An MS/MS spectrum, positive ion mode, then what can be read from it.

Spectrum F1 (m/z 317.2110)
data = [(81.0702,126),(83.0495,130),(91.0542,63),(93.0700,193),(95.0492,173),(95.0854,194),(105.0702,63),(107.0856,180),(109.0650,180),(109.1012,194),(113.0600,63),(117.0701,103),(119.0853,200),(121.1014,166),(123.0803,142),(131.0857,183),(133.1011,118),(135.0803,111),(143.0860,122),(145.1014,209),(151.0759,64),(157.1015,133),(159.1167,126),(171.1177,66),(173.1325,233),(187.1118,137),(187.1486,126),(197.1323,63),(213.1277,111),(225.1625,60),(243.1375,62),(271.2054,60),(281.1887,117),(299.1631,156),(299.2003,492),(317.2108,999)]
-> Ion formula C20H29O3+; adduct and structure open. RT = 8.9 min.
Chance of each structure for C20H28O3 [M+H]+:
- 39% hydroxyretinoate, CC(C=CC1=C(C)C(O)CCC1(C)C)=CC=CC(C)=CC(=O)O
- 5% 5,6-epoxyretinoate, CC(C=CC12OC1(C)CCCC2(C)C)=CC=CC(C)=CC(=O)O
- 3% 18-hydroxyretinoate, CC(C=CC1=C(CO)CCCC1(C)C)=CC=CC(C)=CC(=O)O
- 53% other
Peak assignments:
- m/z 317.2108 C20H29O3+ precursor
- m/z 299.2003 C20H27O2+
- m/z 271.2054 C19H27O+
- m/z 243.1375 C16H19O2+
- m/z 213.1277 C15H17O+
- m/z 197.1323 C15H17+
- m/z 187.1486 C14H19+
- m/z 187.1118 C13H15O+
- m/z 173.1325 C13H17+
- m/z 171.1177 C13H15+
- m/z 159.1167 C12H15+
- m/z 157.1015 C12H13+
- m/z 151.0759 C9H11O2+
- m/z 145.1014 C11H13+
- m/z 143.0860 C11H11+
- m/z 135.0803 C9H11O+
- m/z 133.1011 C10H13+
- m/z 131.0857 C10H11+
- m/z 123.0803 C8H11O+
- m/z 121.1014 C9H13+
- m/z 119.0853 C9H11+
- m/z 117.0701 C9H9+
- m/z 113.0600 C6H9O2+
- m/z 109.1012 C8H13+
- m/z 109.0650 C7H9O+
- m/z 107.0856 C8H11+
- m/z 105.0702 C8H9+
- m/z 95.0854 C7H11+
- m/z 95.0492 C6H7O+
- m/z 93.0700 C7H9+
- m/z 91.0542 C7H7+
- m/z 83.0495 C5H7O+
- m/z 81.0702 C6H9+

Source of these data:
Species: Pseudo-nitzschia galaxiae
MS platform: Q-Exactive
Material: culture dissolved organic matter
Extract: filtered (DOM)
Dataset: Pseudonitzschia Metabolomes
